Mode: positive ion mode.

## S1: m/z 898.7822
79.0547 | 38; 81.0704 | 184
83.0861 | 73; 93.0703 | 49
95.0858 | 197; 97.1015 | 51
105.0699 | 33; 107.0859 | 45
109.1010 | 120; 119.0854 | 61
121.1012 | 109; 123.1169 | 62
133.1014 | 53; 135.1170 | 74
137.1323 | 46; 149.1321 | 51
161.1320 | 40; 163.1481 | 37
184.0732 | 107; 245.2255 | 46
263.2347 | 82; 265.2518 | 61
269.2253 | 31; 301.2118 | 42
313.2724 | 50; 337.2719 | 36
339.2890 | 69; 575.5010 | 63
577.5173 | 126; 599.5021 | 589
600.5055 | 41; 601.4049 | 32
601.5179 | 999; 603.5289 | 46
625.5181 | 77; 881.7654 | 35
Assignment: Level 3: TG 54:5 | C57H100O6 | [M+NH4]+. Elutes at 7.4 min. Collision energy 25.
Assigned peaks: 81.0704: C6H9+; 83.0861: C6H11+; 93.0703: C7H9+; 95.0858: C7H11+; 97.1015: C7H13+; 107.0859: C8H11+; 109.1010: C8H13+; 119.0854: C9H11+; 121.1012: C9H13+; 123.1169: C9H15+; 133.1014: C10H13+; 135.1170: C10H15+; 137.1323: C10H17+; 149.1321: C11H17+; 161.1320: C12H17+; 339.2890: C21H39O3+; 599.5021: C39H67O4+; 601.5179: C39H69O4+; 625.5181: C41H69O4+

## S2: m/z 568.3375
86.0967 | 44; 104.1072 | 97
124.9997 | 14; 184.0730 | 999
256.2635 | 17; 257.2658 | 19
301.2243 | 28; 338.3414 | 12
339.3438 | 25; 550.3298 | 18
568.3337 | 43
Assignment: Level 3: LPC 22:6 | C30H50NO7P | [M+H]+. Elutes at 7.3 min. Collision energy 25.
Assigned peaks: 86.0967: C5H12N+; 104.1072: C5H14NO+; 184.0730: C5H15NO4P+

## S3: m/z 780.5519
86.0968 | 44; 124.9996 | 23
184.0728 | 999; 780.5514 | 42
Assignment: C44H79NO8P+; most likely C44H78NO8P as [M+H]+. No structure assigned. Class: Glycerophospholipids. (p = 1.00). Elutes at 7.4 min. Collision energy 25.
Assigned peaks: 86.0968: C5H12N+; 184.0728: C5H15NO4P+; 780.5514: C44H79NO8P+ (precursor)

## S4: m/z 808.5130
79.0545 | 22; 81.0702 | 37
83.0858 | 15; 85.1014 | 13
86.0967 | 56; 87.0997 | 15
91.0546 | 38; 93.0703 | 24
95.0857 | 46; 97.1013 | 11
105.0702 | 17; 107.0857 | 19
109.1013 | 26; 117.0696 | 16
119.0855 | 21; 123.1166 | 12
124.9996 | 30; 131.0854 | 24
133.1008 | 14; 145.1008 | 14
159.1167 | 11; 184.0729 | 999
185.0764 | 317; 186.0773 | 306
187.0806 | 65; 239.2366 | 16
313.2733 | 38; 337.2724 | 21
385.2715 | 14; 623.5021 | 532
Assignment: Lipid: PS 38:6 (C44H74NO10P, [M+H]+). Elutes at 7.3 min. Collision energy 25.
Assigned peaks: 95.0857: C7H11+

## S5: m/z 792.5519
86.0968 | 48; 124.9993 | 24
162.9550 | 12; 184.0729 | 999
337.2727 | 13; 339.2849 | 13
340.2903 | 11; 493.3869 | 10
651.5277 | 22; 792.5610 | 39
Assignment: The ion is C45H79NO8P+. Class: Glycerophospholipids. (p = 0.99). Elutes at 7.4 min. Collision energy 25.
Assigned peaks: 86.0968: C5H12N+; 184.0729: C5H15NO4P+; 792.5610: C45H79NO8P+ (precursor)

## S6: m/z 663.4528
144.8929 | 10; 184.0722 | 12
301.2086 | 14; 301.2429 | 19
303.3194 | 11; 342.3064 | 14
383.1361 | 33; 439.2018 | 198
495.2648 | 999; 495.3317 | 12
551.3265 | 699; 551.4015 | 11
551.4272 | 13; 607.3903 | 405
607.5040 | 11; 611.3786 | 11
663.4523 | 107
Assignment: Level 2: Tris(2,4-di-tert-butylphenyl)phosphate | C42H63O4P | [M+H]+ | CC(C)(C)c1ccc(OP(=O)(Oc2ccc(C(C)(C)C)cc2C(C)(C)C)Oc2ccc(C(C)(C)C)cc2C(C)(C)C)c(C(C)(C)C)c1. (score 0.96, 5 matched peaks). Elutes at 7.4 min. Collision energy 25.
Assigned peaks: 495.2648: C30H40O4P+ loss of C12H24; 607.3903: C38H56O4P+ loss of C4H8; 663.4523: C42H64O4P+ (precursor)

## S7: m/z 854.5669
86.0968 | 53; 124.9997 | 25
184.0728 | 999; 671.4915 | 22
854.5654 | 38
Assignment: [M+H]+ of PC 42:10, C50H80NO8P. (p = 0.98). Elutes at 7.4 min. Collision energy 25.
Assigned peaks: 86.0968: C5H12N+; 184.0728: C5H15NO4P+; 854.5654: C50H81NO8P+ (precursor)

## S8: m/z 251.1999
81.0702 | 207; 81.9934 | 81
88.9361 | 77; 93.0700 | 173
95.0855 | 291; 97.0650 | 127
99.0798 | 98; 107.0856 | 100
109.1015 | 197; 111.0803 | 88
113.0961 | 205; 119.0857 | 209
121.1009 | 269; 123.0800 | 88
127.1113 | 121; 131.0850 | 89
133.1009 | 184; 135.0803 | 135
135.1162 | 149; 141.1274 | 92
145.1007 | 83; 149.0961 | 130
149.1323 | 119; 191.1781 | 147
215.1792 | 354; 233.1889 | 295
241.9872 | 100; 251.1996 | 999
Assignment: The ion is C16H27O2+. (p = 1.00). Elutes at 7.5 min. Collision energy 25.
Assigned peaks: 81.0702: C6H9+ loss of C10H18O2; 93.0700: C7H9+ loss of C9H18O2; 95.0855: C7H11+ loss of C9H16O2; 97.0650: C6H9O+ loss of C10H18O; 99.0798: C6H11O+ loss of C10H16O; 107.0856: C8H11+ loss of C8H16O2; 109.1015: C8H13+ loss of C8H14O2; 111.0803: C7H11O+ loss of C9H16O; 113.0961: C7H13O+ loss of C9H14O; 119.0857: C9H11+ loss of C7H16O2; 121.1009: C9H13+ loss of C7H14O2; 123.0800: C8H11O+ loss of C8H16O; 127.1113: C8H15O+ loss of C8H12O; 131.0850: C10H11+ loss of C6H16O2; 133.1009: C10H13+ loss of C6H14O2; 135.0803: C9H11O+ loss of C7H16O; 135.1162: C10H15+ loss of C6H12O2; 141.1274: C9H17O+ loss of C7H10O; 149.0961: C10H13O+ loss of C6H14O; 149.1323: C11H17+ loss of C5H10O2; 215.1792: C16H23+ loss of 2 H2O; 251.1996: C16H27O2+ (precursor)

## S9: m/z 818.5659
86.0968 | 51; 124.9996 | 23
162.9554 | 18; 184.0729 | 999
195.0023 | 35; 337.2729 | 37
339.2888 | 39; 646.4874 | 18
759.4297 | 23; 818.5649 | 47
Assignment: The ion is C47H81NO8P+. (p = 0.94). Elutes at 7.4 min. Collision energy 25.
Assigned peaks: 86.0968: C5H12N+; 184.0729: C5H15NO4P+; 818.5649: C47H81NO8P+ (precursor)

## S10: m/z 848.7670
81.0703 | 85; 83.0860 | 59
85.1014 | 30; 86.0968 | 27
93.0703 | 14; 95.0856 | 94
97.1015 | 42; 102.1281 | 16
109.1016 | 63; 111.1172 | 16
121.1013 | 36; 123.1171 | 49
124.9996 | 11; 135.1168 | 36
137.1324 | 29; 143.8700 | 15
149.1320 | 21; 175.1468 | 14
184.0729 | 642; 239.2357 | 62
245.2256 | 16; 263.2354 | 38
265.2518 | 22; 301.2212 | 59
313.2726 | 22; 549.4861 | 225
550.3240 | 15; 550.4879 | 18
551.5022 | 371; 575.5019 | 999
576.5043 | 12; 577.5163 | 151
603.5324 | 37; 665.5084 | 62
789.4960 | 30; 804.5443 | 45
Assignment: Lipid: TG 50:2 (C53H98O6, [M+NH4]+). Elutes at 7.4 min. Collision energy 25.
Assigned peaks: 81.0703: C6H9+; 83.0860: C6H11+; 95.0856: C7H11+; 97.1015: C7H13+; 109.1016: C8H13+; 123.1171: C9H15+; 551.5022: C35H67O4+; 575.5019: C37H67O4+

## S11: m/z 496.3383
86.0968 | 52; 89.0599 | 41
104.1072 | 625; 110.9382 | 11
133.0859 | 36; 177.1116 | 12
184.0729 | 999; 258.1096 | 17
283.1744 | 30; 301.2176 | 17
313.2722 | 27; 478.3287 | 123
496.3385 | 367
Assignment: LPC 16:0, C24H50NO7P, [M+H]+; lysophosphatidylcholine by its class-specific fragments. Elutes at 7.4 min. Collision energy 25.
Assigned peaks: 86.0968: C5H12N+; 104.1072: C5H14NO+; 184.0729: C5H15NO4P+; 478.3287: C24H49NO6P+ loss of H2O; 496.3385: C24H51NO7P+ (precursor)

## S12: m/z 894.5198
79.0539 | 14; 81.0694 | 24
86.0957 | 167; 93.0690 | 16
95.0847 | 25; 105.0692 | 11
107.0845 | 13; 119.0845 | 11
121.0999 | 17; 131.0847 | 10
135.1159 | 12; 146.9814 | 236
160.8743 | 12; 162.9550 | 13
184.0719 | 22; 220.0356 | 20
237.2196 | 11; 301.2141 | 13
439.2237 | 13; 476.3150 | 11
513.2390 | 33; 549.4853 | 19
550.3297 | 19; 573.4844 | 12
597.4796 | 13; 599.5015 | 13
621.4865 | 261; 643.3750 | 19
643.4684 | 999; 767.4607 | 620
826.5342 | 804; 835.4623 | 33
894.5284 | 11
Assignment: No annotation. Elutes at 7.4 min. Collision energy 25.

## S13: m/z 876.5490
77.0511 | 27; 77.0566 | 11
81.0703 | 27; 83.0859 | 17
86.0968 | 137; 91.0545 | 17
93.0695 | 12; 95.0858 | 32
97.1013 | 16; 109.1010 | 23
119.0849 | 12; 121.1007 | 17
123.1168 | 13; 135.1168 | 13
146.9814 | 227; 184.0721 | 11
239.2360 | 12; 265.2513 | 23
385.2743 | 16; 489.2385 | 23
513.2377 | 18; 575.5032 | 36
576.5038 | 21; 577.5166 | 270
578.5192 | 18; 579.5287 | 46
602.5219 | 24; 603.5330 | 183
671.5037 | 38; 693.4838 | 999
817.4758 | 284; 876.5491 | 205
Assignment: [M+Na]+ of PC 42:10, C50H80NO8P. Another ion of the same compound would help confirm this. (p = 0.92). Elutes at 7.3 min. Collision energy 25.
Assigned peaks: 86.0968: C5H12N+; 146.9814: C2H5NaO4P+; 577.5166: C35H70NaO4+; 603.5330: C37H72NaO4+; 817.4758: C47H71NaO8P+ loss of C3H9N; 876.5491: C50H80NNaO8P+ (precursor)

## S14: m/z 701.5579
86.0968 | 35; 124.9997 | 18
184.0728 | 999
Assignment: C39H78N2O6P+; most likely C39H77N2O6P as [M+H]+. No structure assigned. (p = 1.00). Elutes at 7.4 min. Collision energy 25.
Assigned peaks: 184.0728: C5H15NO4P+

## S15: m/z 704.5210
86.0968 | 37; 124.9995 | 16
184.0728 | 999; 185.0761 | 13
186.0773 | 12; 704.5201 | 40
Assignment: phosphatidylcholine; PC 30:1; C38H74NO8P; [M+H]+. Elutes at 7.4 min. Collision energy 25.
Assigned peaks: 184.0728: C5H15NO4P+; 704.5201: C38H75NO8P+ (precursor)

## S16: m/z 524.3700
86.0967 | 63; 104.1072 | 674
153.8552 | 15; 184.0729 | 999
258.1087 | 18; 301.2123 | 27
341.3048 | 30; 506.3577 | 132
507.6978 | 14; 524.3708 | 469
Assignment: [M+H]+ of LPC 18:0, C26H54NO7P (rule-based lipid annotation). Elutes at 7.5 min. Collision energy 25.
Assigned peaks: 86.0967: C5H12N+; 104.1072: C5H14NO+; 184.0729: C5H15NO4P+; 524.3708: C26H55NO7P+ (precursor)

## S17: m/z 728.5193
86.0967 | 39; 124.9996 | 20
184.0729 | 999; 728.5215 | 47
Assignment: [M+H]+ of PC 32:3, C40H74NO8P. (p = 0.97). Elutes at 7.3 min. Collision energy 25.
Assigned peaks: 184.0729: C5H15NO4P+; 728.5215: C40H75NO8P+ (precursor)

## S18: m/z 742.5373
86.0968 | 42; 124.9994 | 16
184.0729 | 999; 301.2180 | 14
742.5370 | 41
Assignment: C41H77NO8P+; most likely C41H76NO8P as [M+H]+. No structure assigned. (p = 0.98). Elutes at 7.4 min. Collision energy 25.
Assigned peaks: 86.0968: C5H12N+; 184.0729: C5H15NO4P+; 742.5370: C41H77NO8P+ (precursor)

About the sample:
Organism: Mus musculus
Acquired on: Thermo Q Exactive Plus Orbitrap
Sample metadata: method: positive mode, reversed phase C18; treatment: 24 h fasting then N-acetylcysteine; material: liver; time: 3 h NAC; genotype: wild type; chromatography: Reversed phase; ACQUITY UPLC CSH C18 (100 x 2.1mm,1.7um)
Data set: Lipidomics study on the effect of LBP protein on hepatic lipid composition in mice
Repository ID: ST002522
